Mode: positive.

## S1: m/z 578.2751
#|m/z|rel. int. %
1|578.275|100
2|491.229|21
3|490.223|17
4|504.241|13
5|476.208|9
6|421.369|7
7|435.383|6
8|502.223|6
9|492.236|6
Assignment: No confident match or formula. RT 16.4 min.

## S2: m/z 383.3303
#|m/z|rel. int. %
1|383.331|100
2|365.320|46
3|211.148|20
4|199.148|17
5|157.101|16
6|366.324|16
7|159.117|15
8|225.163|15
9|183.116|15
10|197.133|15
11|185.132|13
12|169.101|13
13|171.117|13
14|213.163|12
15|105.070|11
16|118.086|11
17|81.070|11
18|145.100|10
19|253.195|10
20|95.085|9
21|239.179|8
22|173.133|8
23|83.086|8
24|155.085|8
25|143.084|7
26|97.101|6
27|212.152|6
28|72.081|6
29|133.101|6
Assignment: Ion formula C27H43O+; adduct and structure open. RT 16.0 min.
Candidates, with the chance of each: CC(C)CCCC(C)C1CC=C2C3=C(CCC21C)C1(C)CCC(O)CC1=CC3 as [M+H]+, p=8%; CC(C)CCCC(C)C1CCC2C3C(O)C=C4CC(O)CCC4(C)C3CC(O)C12C as [M+H-2H2O]+, p=6%; something else, p=86%
Fragment ions: 383.331 C27H43O+ (precursor); 365.320 C27H41+ loss of H2O; 253.195 C19H25+; 239.179 C18H23+; 225.163 C17H21+; 213.163 C16H21+; 211.148 C16H19+; 199.148 C15H19+; 197.133 C15H17+; 185.132 C14H17+; 183.116 C14H15+; 173.133 C13H17+; 171.117 C13H15+; 169.101 C13H13+; 159.117 C12H15+; 157.101 C12H13+; 155.085 C12H11+; 145.100 C11H13+; 133.101 C10H13+; 105.070 C8H9+; 97.101 C7H13+; 95.085 C7H11+; 83.086 C6H11+; 81.070 C6H9+

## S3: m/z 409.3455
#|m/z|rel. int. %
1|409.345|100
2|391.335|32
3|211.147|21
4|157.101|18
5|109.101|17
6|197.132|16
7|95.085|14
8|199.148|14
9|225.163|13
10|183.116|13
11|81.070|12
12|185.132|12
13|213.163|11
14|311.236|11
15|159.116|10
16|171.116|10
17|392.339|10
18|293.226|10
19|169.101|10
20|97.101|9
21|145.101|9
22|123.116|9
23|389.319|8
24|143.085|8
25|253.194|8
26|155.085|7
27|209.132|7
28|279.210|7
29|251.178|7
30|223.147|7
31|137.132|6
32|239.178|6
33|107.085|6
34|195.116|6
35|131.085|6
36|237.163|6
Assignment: Ion formula probably C29H45O+. Class: Steroids and steroid derivatives. RT 16.2 min.
Fragment ions: 409.345 C29H45O+ (precursor); 391.335 C29H43+ loss of H2O; 311.236 C22H31O+ loss of C7H14; 293.226 C22H29+; 279.210 C21H27+; 253.194 C19H25+; 251.178 C19H23+; 239.178 C18H23+; 237.163 C18H21+; 225.163 C17H21+; 223.147 C17H19+; 213.163 C16H21+; 211.147 C16H19+; 209.132 C16H17+; 199.148 C15H19+; 197.132 C15H17+; 195.116 C15H15+; 185.132 C14H17+; 183.116 C14H15+; 171.116 C13H15+; 169.101 C13H13+; 159.116 C12H15+; 157.101 C12H13+; 155.085 C12H11+; 145.101 C11H13+; 143.085 C11H11+; 137.132 C10H17+; 131.085 C10H11+; 123.116 C9H15+; 109.101 C8H13+; 107.085 C8H11+; 97.101 C7H13+; 95.085 C7H11+; 81.070 C6H9+

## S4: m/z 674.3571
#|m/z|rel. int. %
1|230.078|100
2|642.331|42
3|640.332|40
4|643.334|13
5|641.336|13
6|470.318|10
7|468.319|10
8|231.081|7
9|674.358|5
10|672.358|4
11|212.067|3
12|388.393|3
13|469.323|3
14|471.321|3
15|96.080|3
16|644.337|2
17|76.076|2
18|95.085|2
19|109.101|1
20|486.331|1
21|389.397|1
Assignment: No annotation. RT 16.1 min.

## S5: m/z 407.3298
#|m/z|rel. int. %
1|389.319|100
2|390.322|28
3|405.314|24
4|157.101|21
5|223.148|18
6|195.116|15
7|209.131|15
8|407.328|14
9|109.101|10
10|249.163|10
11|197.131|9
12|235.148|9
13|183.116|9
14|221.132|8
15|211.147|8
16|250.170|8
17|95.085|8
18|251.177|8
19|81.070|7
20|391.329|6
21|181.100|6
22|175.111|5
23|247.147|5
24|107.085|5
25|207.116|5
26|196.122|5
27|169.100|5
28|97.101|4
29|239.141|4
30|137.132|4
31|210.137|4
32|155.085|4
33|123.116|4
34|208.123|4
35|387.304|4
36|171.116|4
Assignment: Ion formula probably C29H43O+. Class: Steroids and steroid derivatives. RT 15.6 min.
Fragment ions: 407.328 C29H43O+ (precursor); 389.319 C29H41+ loss of H2O; 249.163 C19H21+; 235.148 C18H19+; 223.148 C17H19+; 221.132 C17H17+; 211.147 C16H19+; 209.131 C16H17+; 207.116 C16H15+; 195.116 C15H15+; 183.116 C14H15+; 181.100 C14H13+; 175.111 C12H15O+; 169.100 C13H13+; 157.101 C12H13+; 155.085 C12H11+; 137.132 C10H17+; 123.116 C9H15+; 109.101 C8H13+; 107.085 C8H11+; 97.101 C7H13+; 95.085 C7H11+; 81.070 C6H9+

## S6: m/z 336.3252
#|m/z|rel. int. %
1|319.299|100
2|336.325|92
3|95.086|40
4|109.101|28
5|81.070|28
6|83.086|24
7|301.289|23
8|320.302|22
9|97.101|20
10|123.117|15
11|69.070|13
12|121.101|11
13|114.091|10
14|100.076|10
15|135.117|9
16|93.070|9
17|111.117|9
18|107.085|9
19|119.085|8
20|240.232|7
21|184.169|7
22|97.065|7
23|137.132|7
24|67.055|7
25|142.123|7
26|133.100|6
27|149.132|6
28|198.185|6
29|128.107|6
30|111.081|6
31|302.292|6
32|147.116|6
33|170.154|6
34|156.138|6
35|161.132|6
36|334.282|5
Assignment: Ion formula C22H42NO+; adduct and structure open. RT 15.9 min.
Fragment ions: 336.325 C22H42NO+ (precursor); 319.299 C22H39O+ loss of NH3; 301.289 C22H37+ loss of H2O + NH3; 240.232 C15H30NO+ loss of C7H12; 198.185 C12H24NO+; 184.169 C11H22NO+; 170.154 C10H20NO+; 161.132 C12H17+; 156.138 C9H18NO+; 149.132 C11H17+; 147.116 C11H15+; 142.123 C8H16NO+; 137.132 C10H17+; 135.117 C10H15+; 133.100 C10H13+; 128.107 C7H14NO+; 123.117 C9H15+; 121.101 C9H13+; 119.085 C9H11+; 114.091 C6H12NO+; 111.117 C8H15+; 111.081 C7H11O+; 109.101 C8H13+; 107.085 C8H11+; 100.076 C5H10NO+; 97.101 C7H13+; 97.065 C6H9O+; 95.086 C7H11+; 93.070 C7H9+; 83.086 C6H11+; 81.070 C6H9+; 69.070 C5H9+; 67.055 C5H7+

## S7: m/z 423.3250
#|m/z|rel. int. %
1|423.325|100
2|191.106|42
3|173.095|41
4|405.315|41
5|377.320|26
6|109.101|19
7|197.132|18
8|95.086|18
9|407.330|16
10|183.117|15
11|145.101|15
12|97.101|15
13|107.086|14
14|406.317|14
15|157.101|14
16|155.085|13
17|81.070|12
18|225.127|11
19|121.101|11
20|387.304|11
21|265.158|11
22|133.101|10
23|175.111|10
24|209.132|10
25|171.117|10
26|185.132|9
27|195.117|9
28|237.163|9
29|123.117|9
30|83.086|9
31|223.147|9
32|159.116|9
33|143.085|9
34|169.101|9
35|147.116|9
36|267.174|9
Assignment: Ion formula C29H43O2+; adduct and structure open. Class: Steroids and steroid derivatives. RT 15.9 min.
Fragment ions: 423.325 C29H43O2+ (precursor); 405.315 C29H41O+ loss of H2O; 387.304 C29H39+ loss of 2 H2O; 377.320 C28H41+ loss of CH2O2; 267.174 C19H23O+; 265.158 C19H21O+; 237.163 C18H21+; 225.127 C16H17O+; 223.147 C17H19+; 209.132 C16H17+; 197.132 C15H17+; 195.117 C15H15+; 191.106 C12H15O2+; 185.132 C14H17+; 183.117 C14H15+; 175.111 C12H15O+; 173.095 C12H13O+; 171.117 C13H15+; 169.101 C13H13+; 159.116 C12H15+; 157.101 C12H13+; 155.085 C12H11+; 147.116 C11H15+; 145.101 C11H13+; 143.085 C11H11+; 133.101 C10H13+; 123.117 C9H15+; 121.101 C9H13+; 109.101 C8H13+; 107.086 C8H11+; 97.101 C7H13+; 95.086 C7H11+; 83.086 C6H11+; 81.070 C6H9+

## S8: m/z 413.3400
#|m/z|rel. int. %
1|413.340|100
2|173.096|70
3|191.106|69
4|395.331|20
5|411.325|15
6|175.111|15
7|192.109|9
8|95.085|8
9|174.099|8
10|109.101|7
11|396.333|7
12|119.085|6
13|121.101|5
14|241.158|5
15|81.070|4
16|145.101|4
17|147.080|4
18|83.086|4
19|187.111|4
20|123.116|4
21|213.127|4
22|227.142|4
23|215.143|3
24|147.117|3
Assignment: Likely formula C28H44O2 ([M+H]+, ion C28H45O2+). Class: Steroids and steroid derivatives. RT 15.6 min.
Candidates for C28H44O2 [M+H]+, with the chance of each: CC(C)C(C)CCC(C)C1CCC2C3=C(CCC21C)C1(C)CCC(O)CC1=CC3=O (in silico), p=20%; something else, p=80%
Fragment ions: 413.340 C28H45O2+ (precursor); 395.331 C28H43O+ loss of H2O; 241.158 C17H21O+; 227.142 C16H19O+; 215.143 C15H19O+; 213.127 C15H17O+; 191.106 C12H15O2+; 187.111 C13H15O+; 175.111 C12H15O+; 173.096 C12H13O+; 147.117 C11H15+; 147.080 C10H11O+; 145.101 C11H13+; 123.116 C9H15+; 121.101 C9H13+; 119.085 C9H11+; 109.101 C8H13+; 95.085 C7H11+; 83.086 C6H11+; 81.070 C6H9+

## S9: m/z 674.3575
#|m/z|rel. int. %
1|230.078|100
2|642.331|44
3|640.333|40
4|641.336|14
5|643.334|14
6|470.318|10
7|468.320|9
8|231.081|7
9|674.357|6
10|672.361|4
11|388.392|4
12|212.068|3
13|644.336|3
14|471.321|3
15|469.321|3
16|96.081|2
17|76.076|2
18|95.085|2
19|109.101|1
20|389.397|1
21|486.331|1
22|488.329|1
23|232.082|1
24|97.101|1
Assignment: No annotation. RT 16.2 min.

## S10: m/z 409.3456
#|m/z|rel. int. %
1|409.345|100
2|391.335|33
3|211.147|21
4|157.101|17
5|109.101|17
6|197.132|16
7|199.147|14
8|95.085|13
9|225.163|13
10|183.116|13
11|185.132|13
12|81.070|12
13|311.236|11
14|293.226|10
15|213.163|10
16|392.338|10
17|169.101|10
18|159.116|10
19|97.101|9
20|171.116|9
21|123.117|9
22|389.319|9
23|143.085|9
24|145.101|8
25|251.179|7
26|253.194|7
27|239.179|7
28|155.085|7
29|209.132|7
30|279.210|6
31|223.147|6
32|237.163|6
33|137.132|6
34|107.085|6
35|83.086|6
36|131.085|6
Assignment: Ion formula probably C29H45O+. RT 16.2 min.
Fragment ions: 409.345 C29H45O+ (precursor); 391.335 C29H43+ loss of H2O; 311.236 C22H31O+ loss of C7H14; 293.226 C22H29+; 279.210 C21H27+; 253.194 C19H25+; 251.179 C19H23+; 239.179 C18H23+; 237.163 C18H21+; 225.163 C17H21+; 223.147 C17H19+; 213.163 C16H21+; 211.147 C16H19+; 209.132 C16H17+; 199.147 C15H19+; 197.132 C15H17+; 185.132 C14H17+; 183.116 C14H15+; 171.116 C13H15+; 169.101 C13H13+; 159.116 C12H15+; 157.101 C12H13+; 155.085 C12H11+; 145.101 C11H13+; 143.085 C11H11+; 137.132 C10H17+; 131.085 C10H11+; 123.117 C9H15+; 109.101 C8H13+; 107.085 C8H11+; 97.101 C7H13+; 95.085 C7H11+; 83.086 C6H11+; 81.070 C6H9+

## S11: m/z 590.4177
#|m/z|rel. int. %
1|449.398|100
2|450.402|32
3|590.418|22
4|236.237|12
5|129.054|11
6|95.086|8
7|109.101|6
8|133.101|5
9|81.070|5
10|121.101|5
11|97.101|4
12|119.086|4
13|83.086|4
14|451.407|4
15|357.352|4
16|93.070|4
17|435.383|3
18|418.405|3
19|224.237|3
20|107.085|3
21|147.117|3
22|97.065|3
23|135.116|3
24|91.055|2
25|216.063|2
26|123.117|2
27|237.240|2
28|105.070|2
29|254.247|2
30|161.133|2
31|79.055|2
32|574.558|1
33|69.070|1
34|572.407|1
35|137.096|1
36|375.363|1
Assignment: Likely formula C31H60NO7P ([M+H]+, ion C31H61NO7P+). RT 16.0 min.
Fragment ions: 590.418 C31H61NO7P+ (precursor); 449.398 C29H53O3+; 236.237 C16H30N+; 133.101 C10H13+; 129.054 C6H9O3+; 121.101 C9H13+; 119.086 C9H11+; 109.101 C8H13+; 97.101 C7H13+; 95.086 C7H11+; 81.070 C6H9+

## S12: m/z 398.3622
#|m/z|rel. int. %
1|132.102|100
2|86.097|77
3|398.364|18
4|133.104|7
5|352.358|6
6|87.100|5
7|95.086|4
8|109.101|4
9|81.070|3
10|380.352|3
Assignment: C24H47NO3, [M+H]+, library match (level 2). SMILES CCCCCCCCCCCCCCCCCC(=O)NC(CC(C)C)C(=O)O Chain, branch and double-bond positions are not determined. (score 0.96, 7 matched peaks). RT 16.3 min.
Fragment ions: 398.364 C24H48NO3+ (precursor); 132.102 C6H14NO2+; 109.101 C8H13+; 95.086 C7H11+; 86.097 C5H12N+; 81.070 C6H9+

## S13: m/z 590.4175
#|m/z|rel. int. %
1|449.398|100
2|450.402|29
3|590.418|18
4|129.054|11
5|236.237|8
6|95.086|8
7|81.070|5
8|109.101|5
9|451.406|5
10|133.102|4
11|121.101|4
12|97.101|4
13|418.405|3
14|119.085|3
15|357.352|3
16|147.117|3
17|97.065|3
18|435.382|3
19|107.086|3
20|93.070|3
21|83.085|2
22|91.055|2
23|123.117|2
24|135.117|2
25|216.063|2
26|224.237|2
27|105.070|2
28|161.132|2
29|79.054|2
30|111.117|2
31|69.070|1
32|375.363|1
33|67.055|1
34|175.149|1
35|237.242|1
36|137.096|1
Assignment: Ion formula C31H61NO7P+; adduct and structure open. Class: Glycerophospholipids. RT 16.0 min.
Fragment ions: 590.418 C31H61NO7P+ (precursor); 449.398 C29H53O3+; 236.237 C16H30N+; 133.102 C10H13+; 129.054 C6H9O3+; 109.101 C8H13+; 95.086 C7H11+; 81.070 C6H9+

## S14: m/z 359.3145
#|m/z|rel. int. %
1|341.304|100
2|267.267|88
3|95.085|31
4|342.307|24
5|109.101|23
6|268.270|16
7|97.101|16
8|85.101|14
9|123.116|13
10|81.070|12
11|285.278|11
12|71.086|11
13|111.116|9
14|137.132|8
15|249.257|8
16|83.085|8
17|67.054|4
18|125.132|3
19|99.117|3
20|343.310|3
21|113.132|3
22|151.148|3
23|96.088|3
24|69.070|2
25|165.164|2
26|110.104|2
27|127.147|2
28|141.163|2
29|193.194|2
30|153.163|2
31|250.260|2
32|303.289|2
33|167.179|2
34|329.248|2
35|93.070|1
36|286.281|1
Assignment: Tentative: MG 18:0 (C21H42O4, [M+H]+). Branching and the place of the chain on the backbone are not determined. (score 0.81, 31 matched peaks). RT 15.6 min.
Fragment ions: 341.304 C21H41O3+ loss of H2O; 285.278 C18H37O2+ loss of C3H6O2; 267.267 C18H35O+ loss of C3H8O3; 249.257 C18H33+; 165.164 C12H21+; 151.148 C11H19+; 137.132 C10H17+; 125.132 C9H17+; 123.116 C9H15+; 111.116 C8H15+; 109.101 C8H13+; 99.117 C7H15+; 97.101 C7H13+; 95.085 C7H11+; 85.101 C6H13+; 83.085 C6H11+; 81.070 C6H9+; 71.086 C5H11+; 69.070 C5H9+; 67.054 C5H7+

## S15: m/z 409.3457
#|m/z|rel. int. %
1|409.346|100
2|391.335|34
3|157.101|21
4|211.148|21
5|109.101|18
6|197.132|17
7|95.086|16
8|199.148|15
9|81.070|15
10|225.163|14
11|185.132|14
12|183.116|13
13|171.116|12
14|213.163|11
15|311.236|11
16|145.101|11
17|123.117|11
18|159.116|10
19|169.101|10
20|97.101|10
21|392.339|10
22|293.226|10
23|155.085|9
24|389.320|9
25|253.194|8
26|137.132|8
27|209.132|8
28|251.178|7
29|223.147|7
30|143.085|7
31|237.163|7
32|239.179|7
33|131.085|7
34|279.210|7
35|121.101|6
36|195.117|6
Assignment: Ion formula probably C29H45O+. RT 16.2 min.
Fragment ions: 409.346 C29H45O+ (precursor); 391.335 C29H43+ loss of H2O; 311.236 C22H31O+ loss of C7H14; 293.226 C22H29+; 279.210 C21H27+; 253.194 C19H25+; 251.178 C19H23+; 239.179 C18H23+; 237.163 C18H21+; 225.163 C17H21+; 223.147 C17H19+; 213.163 C16H21+; 211.148 C16H19+; 209.132 C16H17+; 199.148 C15H19+; 197.132 C15H17+; 195.117 C15H15+; 185.132 C14H17+; 183.116 C14H15+; 171.116 C13H15+; 169.101 C13H13+; 159.116 C12H15+; 157.101 C12H13+; 155.085 C12H11+; 145.101 C11H13+; 143.085 C11H11+; 137.132 C10H17+; 131.085 C10H11+; 123.117 C9H15+; 121.101 C9H13+; 109.101 C8H13+; 97.101 C7H13+; 95.086 C7H11+; 81.070 C6H9+

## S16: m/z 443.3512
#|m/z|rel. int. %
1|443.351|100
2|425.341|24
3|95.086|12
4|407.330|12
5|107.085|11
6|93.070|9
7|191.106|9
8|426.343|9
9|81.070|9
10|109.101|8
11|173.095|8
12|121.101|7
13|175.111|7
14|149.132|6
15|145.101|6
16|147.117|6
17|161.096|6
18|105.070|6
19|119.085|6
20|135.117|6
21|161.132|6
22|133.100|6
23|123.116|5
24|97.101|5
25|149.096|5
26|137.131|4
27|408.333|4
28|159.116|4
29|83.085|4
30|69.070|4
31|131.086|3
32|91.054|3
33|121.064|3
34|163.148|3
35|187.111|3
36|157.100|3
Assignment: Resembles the [M+H]+ spectrum of Ergosterol peroxide (CC(C)C(C)C=CC(C)C1CCC2C1(C)CCC1C23C=CC2(CC(O)CCC12C)OO3, m/z 429.3363); the precursor differs by +CH2. That gives C29H46O3 ([M+H]+). Probably one more CH2 (methylated form or homolog); the site is not known. Treat the relationship as a lead only. RT 16.2 min.
Fragment ions: 443.351 C29H47O3+ (precursor); 425.341 C29H45O2+ loss of H2O; 407.330 C29H43O+ loss of 2 H2O; 191.106 C12H15O2+; 187.111 C13H15O+; 175.111 C12H15O+; 173.095 C12H13O+; 163.148 C12H19+; 161.132 C12H17+; 161.096 C11H13O+; 159.116 C12H15+; 157.100 C12H13+; 149.132 C11H17+; 149.096 C10H13O+; 147.117 C11H15+; 145.101 C11H13+; 137.131 C10H17+; 135.117 C10H15+; 133.100 C10H13+; 131.086 C10H11+; 123.116 C9H15+; 121.101 C9H13+; 121.064 C8H9O+; 119.085 C9H11+; 109.101 C8H13+; 107.085 C8H11+; 105.070 C8H9+; 97.101 C7H13+; 95.086 C7H11+; 93.070 C7H9+; 83.085 C6H11+; 81.070 C6H9+; 69.070 C5H9+

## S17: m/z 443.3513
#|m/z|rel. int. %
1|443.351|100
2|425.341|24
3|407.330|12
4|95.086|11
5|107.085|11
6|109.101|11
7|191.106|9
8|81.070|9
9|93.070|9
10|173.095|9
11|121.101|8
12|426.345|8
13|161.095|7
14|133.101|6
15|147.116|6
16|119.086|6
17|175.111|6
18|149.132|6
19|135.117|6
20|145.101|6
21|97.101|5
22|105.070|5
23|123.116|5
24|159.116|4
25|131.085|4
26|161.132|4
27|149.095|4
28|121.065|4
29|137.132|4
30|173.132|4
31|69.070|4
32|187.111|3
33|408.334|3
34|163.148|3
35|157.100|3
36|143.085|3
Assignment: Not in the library, but it fragments like Ergosterol peroxide (CC(C)C(C)C=CC(C)C1CCC2C1(C)CCC1C23C=CC2(CC(O)CCC12C)OO3) offset by +14.0157 = +CH2. That gives C29H46O3 ([M+H]+). Probably one more CH2 (methylated form or homolog); the site is not known. The link is tentative. RT 16.2 min.
Fragment ions: 443.351 C29H47O3+ (precursor); 425.341 C29H45O2+ loss of H2O; 407.330 C29H43O+ loss of 2 H2O; 191.106 C12H15O2+; 187.111 C13H15O+; 175.111 C12H15O+; 173.132 C13H17+; 173.095 C12H13O+; 163.148 C12H19+; 161.132 C12H17+; 161.095 C11H13O+; 159.116 C12H15+; 157.100 C12H13+; 149.132 C11H17+; 149.095 C10H13O+; 147.116 C11H15+; 145.101 C11H13+; 137.132 C10H17+; 135.117 C10H15+; 133.101 C10H13+; 131.085 C10H11+; 123.116 C9H15+; 121.101 C9H13+; 121.065 C8H9O+; 119.086 C9H11+; 109.101 C8H13+; 107.085 C8H11+; 105.070 C8H9+; 97.101 C7H13+; 95.086 C7H11+; 93.070 C7H9+; 81.070 C6H9+; 69.070 C5H9+

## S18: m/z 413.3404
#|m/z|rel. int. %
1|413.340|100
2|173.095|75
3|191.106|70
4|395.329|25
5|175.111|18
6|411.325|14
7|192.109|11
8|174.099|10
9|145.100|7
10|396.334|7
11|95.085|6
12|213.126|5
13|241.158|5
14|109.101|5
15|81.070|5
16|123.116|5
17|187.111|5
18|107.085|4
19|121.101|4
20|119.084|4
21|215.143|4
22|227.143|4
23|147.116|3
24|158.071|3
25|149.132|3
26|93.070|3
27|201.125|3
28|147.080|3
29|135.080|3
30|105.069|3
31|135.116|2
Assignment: Likely formula C28H44O2 ([M+H]+, ion C28H45O2+). Class: Steroids and steroid derivatives. RT 15.6 min.
Candidates for C28H44O2 [M+H]+, with the chance of each: CC(C)C(C)CCC(C)C1CCC2C3=C(CCC21C)C1(C)CCC(O)CC1=CC3=O (in silico), p=20%; something else, p=80%
Fragment ions: 413.340 C28H45O2+ (precursor); 395.329 C28H43O+ loss of H2O; 241.158 C17H21O+; 227.143 C16H19O+; 215.143 C15H19O+; 213.126 C15H17O+; 191.106 C12H15O2+; 187.111 C13H15O+; 175.111 C12H15O+; 173.095 C12H13O+; 149.132 C11H17+; 147.116 C11H15+; 145.100 C11H13+; 123.116 C9H15+; 121.101 C9H13+; 109.101 C8H13+; 107.085 C8H11+; 95.085 C7H11+; 81.070 C6H9+

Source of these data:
Organism: Lamellodysidea (sponge)
Preparation in this study: Freeze-dried sponge tissue extracted in dichloromethane-methanol 1:1, resuspended in methanol; C18 reversed-phase UPLC, Bruker ImpactII Qq-TOF, positive ESI, data-dependent MS/MS.
Study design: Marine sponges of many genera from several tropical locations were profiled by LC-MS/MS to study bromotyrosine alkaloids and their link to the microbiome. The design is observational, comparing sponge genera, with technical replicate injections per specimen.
Material: frozen sponge tissue
Extract: dichloromethane-methanol (1:1)
Method: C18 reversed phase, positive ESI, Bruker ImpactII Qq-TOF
Setting: Solomon Islands
Dataset: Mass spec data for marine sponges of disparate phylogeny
Tags: Marine sponge, Natural products
Accession: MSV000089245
